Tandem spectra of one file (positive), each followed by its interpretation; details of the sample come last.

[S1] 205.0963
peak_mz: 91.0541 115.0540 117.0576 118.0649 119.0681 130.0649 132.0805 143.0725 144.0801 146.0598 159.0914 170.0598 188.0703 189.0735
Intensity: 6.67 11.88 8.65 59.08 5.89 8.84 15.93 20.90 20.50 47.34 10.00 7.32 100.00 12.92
[M+H]+ of Tryptophan (C11H12N2O2); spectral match. c1cccc2c(CC(N)C(=O)O)c[nH]c12. Compound class: Organoheterocyclic compounds > Indoles and derivatives. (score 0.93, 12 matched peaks). Retention 1.0 min.
Peak assignments: 188.0703 = C11H10NO2+ loss of NH3; 170.0598 = C11H8NO+ loss of H2O + NH3; 159.0914 = C10H11N2+ tryptophan immonium; 146.0598 = C9H8NO+ loss of C2H5NO; 144.0801 = C10H10N+ loss of CH3NO2; 143.0725 = C10H9N+•; 132.0805 = C9H10N+ (*Cc1c[nH]c2ccccc12); 130.0649 = C9H8N+ indolylmethyl (quinolinium); 118.0649 = C8H8N+ (*c1c[nH]c2ccccc12); 115.0540 = C9H7+ loss of C2H6N2O2; 91.0541 = C7H7+

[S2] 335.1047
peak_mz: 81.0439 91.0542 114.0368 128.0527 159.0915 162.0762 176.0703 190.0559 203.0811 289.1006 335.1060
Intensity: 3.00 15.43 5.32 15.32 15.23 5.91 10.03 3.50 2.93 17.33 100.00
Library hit: Penicillin G; C16H18N2O4S; [M+H]+; CC1(C)SC2C(NC(=O)Cc3ccccc3)C(=O)N2C1C(=O)O. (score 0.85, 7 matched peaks). Retention 1.1 min.
Peak assignments: 335.1060 = C16H19N2O4S+ precursor; 289.1006 = C15H17N2O2S+ loss of CH2O2; 176.0703 = C10H10NO2+; 159.0915 = C10H11N2+; 128.0527 = C6H10NS+; 114.0368 = C5H8NS+; 91.0542 = C7H7+ benzyl/tropylium; 81.0439 = C4H5N2+

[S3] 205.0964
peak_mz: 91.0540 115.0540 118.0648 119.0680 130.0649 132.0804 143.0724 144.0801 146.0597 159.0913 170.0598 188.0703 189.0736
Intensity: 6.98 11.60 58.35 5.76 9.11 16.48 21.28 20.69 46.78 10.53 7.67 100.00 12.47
Neutral formula C11H12N2O2 ([M+H]+); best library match Tryptophan, SMILES NC(Cc1c[nH]c2ccccc12)C(=O)O. Class: Indoles and derivatives. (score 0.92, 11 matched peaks). Retention 1.1 min.
Peak assignments: 188.0703 = C11H10NO2+ loss of NH3; 170.0598 = C11H8NO+ loss of H2O + NH3; 159.0913 = C10H11N2+ tryptophan immonium; 146.0597 = C9H8NO+ loss of C2H5NO; 144.0801 = C10H10N+ loss of CH3NO2; 143.0724 = C10H9N+•; 132.0804 = C9H10N+ (*Cc1c[nH]c2ccccc12); 130.0649 = C9H8N+ indolylmethyl (quinolinium); 118.0648 = C8H8N+ (*c1c[nH]c2ccccc12); 115.0540 = C9H7+ loss of C2H6N2O2; 91.0540 = C7H7+

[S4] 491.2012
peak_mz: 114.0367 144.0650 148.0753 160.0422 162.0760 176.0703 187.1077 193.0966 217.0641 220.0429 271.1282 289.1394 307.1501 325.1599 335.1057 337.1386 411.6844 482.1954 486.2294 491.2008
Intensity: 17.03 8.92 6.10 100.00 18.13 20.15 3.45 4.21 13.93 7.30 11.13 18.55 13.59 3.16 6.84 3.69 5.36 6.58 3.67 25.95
No confident match or formula. Retention 1.1 min.

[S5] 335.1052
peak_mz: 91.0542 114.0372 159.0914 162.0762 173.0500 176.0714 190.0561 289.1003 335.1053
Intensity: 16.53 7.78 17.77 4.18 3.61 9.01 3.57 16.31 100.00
The ion is C16H19N2O4S+. Likely class: Peptidomimetics. Confidence 1.00. Retention 1.1 min.
Peak assignments: 335.1053 = C16H19N2O4S+ precursor; 289.1003 = C15H17N2O2S+ loss of CH2O2; 190.0561 = C10H10N2S+•; 176.0714 = C10H10NO2+; 162.0762 = C6H12NO4+; 159.0914 = C10H11N2+; 114.0372 = C5H8NS+; 91.0542 = C7H7+

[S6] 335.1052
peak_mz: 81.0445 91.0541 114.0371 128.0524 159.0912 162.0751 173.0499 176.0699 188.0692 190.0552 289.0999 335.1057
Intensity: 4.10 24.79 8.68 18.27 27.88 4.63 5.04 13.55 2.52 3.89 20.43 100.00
Level 2: Penicillin G | C16H18N2O4S | [M+H]+ | O=C(Cc1ccccc1)NC1C(=O)N2C1SC(C)(C)C2C(=O)O. Compound class: Organic acids and derivatives > Carboxylic acids and derivatives. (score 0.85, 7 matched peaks). Retention 1.1 min.
Peak assignments: 335.1057 = C16H19N2O4S+ precursor; 289.0999 = C15H17N2O2S+ loss of CH2O2; 176.0699 = C10H10NO2+; 159.0912 = C10H11N2+; 128.0524 = C6H10NS+; 114.0371 = C5H8NS+; 91.0541 = C7H7+ benzyl/tropylium; 81.0445 = C4H5N2+

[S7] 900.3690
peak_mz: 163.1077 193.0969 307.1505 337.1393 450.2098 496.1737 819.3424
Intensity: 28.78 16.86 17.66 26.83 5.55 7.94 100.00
Not annotated. Retention 1.2 min.

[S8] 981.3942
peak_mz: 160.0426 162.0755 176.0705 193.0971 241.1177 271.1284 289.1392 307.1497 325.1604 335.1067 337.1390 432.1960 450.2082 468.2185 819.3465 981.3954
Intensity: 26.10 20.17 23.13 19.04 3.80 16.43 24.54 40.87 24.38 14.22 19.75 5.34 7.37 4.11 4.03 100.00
No confident match or formula. Retention 1.3 min.

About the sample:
Sample origin: Mus musculus
MS platform: impact II
Preparation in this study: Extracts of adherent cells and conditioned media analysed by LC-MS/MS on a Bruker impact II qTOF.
Treatment: unexposed control
Time: 3 h post exposure
Strain: RAW264.7
Material: conditioned medium
Project: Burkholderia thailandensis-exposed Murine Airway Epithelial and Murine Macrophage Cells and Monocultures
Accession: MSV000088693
